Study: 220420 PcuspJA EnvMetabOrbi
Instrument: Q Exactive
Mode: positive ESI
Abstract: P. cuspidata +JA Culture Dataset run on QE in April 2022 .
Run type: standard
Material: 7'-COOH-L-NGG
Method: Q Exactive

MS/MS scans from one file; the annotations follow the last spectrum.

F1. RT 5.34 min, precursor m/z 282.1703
135.117 : 100.0 C10H15+
93.070 : 31.9 C7H9+
107.086 : 25.1 C8H11+
142.050 : 24.0 C6H8NO3+
114.055 : 22.9 C5H8NO2+
84.045 : 16.5 C4H6NO+
130.050 : 13.1 C5H8NO3+
153.128 : 4.5 C10H17O+
264.160 : 4.2 C15H22NO3+ loss of H2O
282.170 : 3.9 C15H24NO4+ (precursor)
91.054 : 2.5
F2. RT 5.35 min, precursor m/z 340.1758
147.080 : 100.0 C10H11O+
119.086 : 71.6 C9H11+
142.050 : 41.3 C6H8NO3+
114.055 : 36.4 C5H8NO2+
143.070 : 27.6 C7H11O3+
84.045 : 24.7 C4H6NO+
135.080 : 22.4 C9H11O+
165.091 : 21.7 C10H13O2+
276.123 : 18.8 C15H18NO4+ loss of C2H8O2
115.039 : 16.3 C5H7O3+
97.028 : 13.3 C5H5O2+
130.050 : 10.4 C5H8NO3+
248.128 : 9.9 C14H18NO3+ loss of C3H8O3
91.054 : 8.8 C7H7+
121.101 : 6.8
93.070 : 5.6 C7H9+
193.122 : 5.3 C12H17O2+
165.128 : 5.2 C11H17O+
137.096 : 4.6
294.170 : 4.0
230.118 : 3.9
107.086 : 3.9
F3. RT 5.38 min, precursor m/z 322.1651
119.086 : 100.0 C9H11+
147.081 : 71.3 C10H11O+
193.122 : 24.9 C12H17O2+
114.055 : 21.0 C5H8NO2+
84.045 : 19.0 C4H6NO+
142.050 : 17.4 C6H8NO3+
137.096 : 16.1
165.128 : 15.6 C11H17O+
322.166 : 15.6 C17H24NO5+ (precursor)
248.129 : 13.7 C14H18NO3+ loss of C3H6O2
130.050 : 8.7 C5H8NO3+
121.101 : 8.4
276.123 : 8.1 C15H18NO4+ loss of C2H6O
202.123 : 7.4 C13H16NO+
165.091 : 7.3 C10H13O2+
91.054 : 7.0 C7H7+
158.081 : 4.3 C7H12NO3+
220.098 : 4.0
149.096 : 3.7
109.101 : 3.3
107.086 : 3.3
294.171 : 3.3
F4. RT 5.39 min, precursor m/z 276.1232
147.081 : 100.0 C10H11O+
119.086 : 40.2 C9H11+
276.124 : 19.4 C15H18NO4+ (precursor)
142.050 : 8.0 C6H8NO3+
91.054 : 7.9 C7H7+
135.081 : 7.8 C9H11O+
114.055 : 7.6 C5H8NO2+
84.045 : 6.2 C4H6NO+
202.123 : 5.9 C13H16NO+ loss of C2H2O3
248.129 : 5.7 C14H18NO3+ loss of CO
230.118 : 3.9
130.050 : 3.1
117.070 : 2.4
F5. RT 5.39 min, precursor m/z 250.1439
121.101 : 100.0
84.045 : 91.1 C4H6NO+
93.070 : 63.7 C7H9+
250.144 : 11.9 C14H20NO3+ (precursor)
149.096 : 11.1 C10H13O+
96.044 : 7.7 C5H6NO+
142.050 : 7.6 C6H8NO3+
114.055 : 7.5 C5H8NO2+
204.138 : 6.8 C13H18NO+ loss of CH2O2
130.050 : 6.4 C5H8NO3+
75.044 : 5.3 C3H7O2+
111.080 : 4.2 C7H11O+
79.054 : 4.2 C6H7+
91.054 : 3.9
232.133 : 3.2
105.070 : 2.9
95.085 : 2.2
139.112 : 2.1

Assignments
F1 (282.1703): Likely formula C15H23NO4 ([M+H]+, ion C15H24NO4+).
F2 (340.1758): Likely formula C17H25NO6 ([M+H]+, ion C17H26NO6+).
F3 (322.1651): Ion formula C17H24NO5+; adduct and structure open. Likely class: Carboxylic acids and derivatives.
F4 (276.1232): Ion formula C15H18NO4+; adduct and structure open. Possibly an in-source product of F2.
F5 (250.1439): Ion formula C14H20NO3+; adduct and structure open.
